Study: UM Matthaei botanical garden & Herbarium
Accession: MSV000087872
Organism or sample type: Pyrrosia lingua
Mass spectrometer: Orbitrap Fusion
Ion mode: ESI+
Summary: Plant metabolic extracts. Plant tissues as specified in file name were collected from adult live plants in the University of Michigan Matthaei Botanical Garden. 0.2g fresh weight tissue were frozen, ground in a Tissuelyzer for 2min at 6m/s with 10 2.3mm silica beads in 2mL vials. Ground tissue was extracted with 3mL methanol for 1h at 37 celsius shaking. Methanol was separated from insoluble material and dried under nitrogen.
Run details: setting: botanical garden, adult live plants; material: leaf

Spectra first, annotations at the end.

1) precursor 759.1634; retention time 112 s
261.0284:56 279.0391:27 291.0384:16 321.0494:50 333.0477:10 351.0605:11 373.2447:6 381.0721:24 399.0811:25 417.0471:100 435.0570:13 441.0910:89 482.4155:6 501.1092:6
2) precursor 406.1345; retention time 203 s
85.0290:80[C4H5O2+] 97.0290:31[C5H5O2+] 105.0187:43[C3H5O4+] 108.0445:11 109.0288:34[C6H5O2+] 127.0390:100[C6H7O3+] 141.0548:15[C7H9O3+] 145.0497:46[C6H9O4+] 159.0288:26[C6H7O5+] 165.0546:12[C9H9O3+] 189.0393:12[C7H9O6+] 207.0659:15[C11H11O4+] 231.0496:14[C9H11O7+] 365.0848:23
3) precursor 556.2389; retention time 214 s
137.0597:100[C8H9O2+] 153.0548:9[C8H9O3+] 157.0651:13[C11H9O+] 163.0755:15[C10H11O2+] 175.0752:48[C11H11O2+] 187.0751:54[C12H11O2+] 189.0911:93[C12H13O2+] 205.0865:9[C12H13O3+] 207.1016:8[C12H15O3+] 217.0860:20[C13H13O3+] 291.1016:17[C19H15O3+] 311.1275:40 323.1265:40 341.1380:71
4) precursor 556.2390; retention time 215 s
137.0598:100[C8H9O2+] 153.0549:17[C8H9O3+] 157.0653:15[C11H9O+] 163.0757:12[C10H11O2+] 175.0756:53[C11H11O2+] 187.0754:38[C12H11O2+] 189.0909:69[C12H13O2+] 205.0866:11[C12H13O3+] 217.0864:18[C13H13O3+] 271.0973:7[C16H15O4+] 291.1019:13[C19H15O3+] 311.1285:49 323.1279:49 341.1377:61
5) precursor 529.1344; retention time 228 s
123.0443:100[C7H7O2+] 139.0389:45[C7H7O3+] 163.0392:5[C9H7O3+] 181.0496:64[C9H9O4+] 197.0439:8[C9H9O5+] 209.0443:25[C10H9O5+] 221.0443:17[C11H9O5+] 285.0760:24[C16H13O5+] 313.0708:9[C17H13O6+] 331.0824:19[C17H15O7+] 337.0711:7[C19H13O6+] 349.0920:19[C17H17O8+] 383.0766:9[C20H15O8+] 447.1061:6
6) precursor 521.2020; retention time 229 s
131.0493:100[C9H7O+] 133.0657:5[C9H9O+] 137.0602:5[C8H9O2+] 161.0600:22[C10H9O2+] 163.0754:42[C10H11O2+] 175.0760:4
7) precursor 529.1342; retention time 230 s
123.0443:100[C7H7O2+] 139.0391:39[C7H7O3+] 163.0396:6[C9H7O3+] 181.0495:73[C9H9O4+] 209.0449:39[C10H9O5+] 221.0442:19[C11H9O5+] 285.0760:27[C16H13O5+] 313.0709:8[C17H13O6+] 331.0822:16[C17H15O7+] 337.0721:7[C19H13O6+] 349.0912:24[C17H17O8+] 425.1496:7 447.1083:9[C25H19O8+] 465.2455:11
8) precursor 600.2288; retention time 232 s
167.0703:37[C9H11O3+] 177.0545:20[C10H9O3+] 179.0699:11[C10H11O3+] 191.0702:33[C11H11O3+] 192.0781:28[C11H12O3+•] 195.0656:21[C10H11O4+] 201.0546:27[C12H9O3+] 209.0808:70[C11H13O4+] 219.0652:100[C12H11O4+] 249.0759:26[C13H13O5+] 353.1015:12 355.1176:24 373.1274:17[C20H21O7+] 385.1276:13

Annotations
1 (759.1634): Formula C22H39N4O21PS ([M+H]+), rings plus double bonds: 6. No structure assigned.
2 (406.1345): Ion C16H24NO11+, likely [M+NH4]+ of C16H20O11; structure open. Class: Organooxygen compounds.
Ranked candidates for C16H20O11 [M+NH4]+: COc1cc(OC2OC(COC(=O)CC(=O)O)C(O)C(O)C2O)ccc1O (in silico) 0.13; something else 0.87
3 (556.2389): Level 2: C26H34O12 | [M+NH4]+ | COc1cc(C(O)C2COC(c3ccc(OC4OC(CO)C(O)C(O)C4O)c(OC)c3)C2CO)ccc1O Stereochemistry is not determined. Belongs to Lignans, neolignans and related compounds / Lignan glycosides.
4 (556.2390): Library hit: COc1cc(C(O)C2COC(c3ccc(OC4OC(CO)C(O)C(O)C4O)c(OC)c3)C2CO)ccc1O; C26H34O12; [M+NH4]+. Regioisomers cannot be ruled out by MS2. Compound class: Lignans, neolignans and related compounds / Lignan glycosides.
5 (529.1344): Ion formula C26H25O12+; adduct and structure open. (p = 0.99)
6 (521.2020): Ion formula C26H33O11+; adduct and structure open. (p = 1.00)
7 (529.1342): Ion formula C26H25O12+; adduct and structure open.
8 (600.2288): Ion C27H38NO14+, likely [M+NH4]+ of C27H34O14; structure open. (p = 1.00)
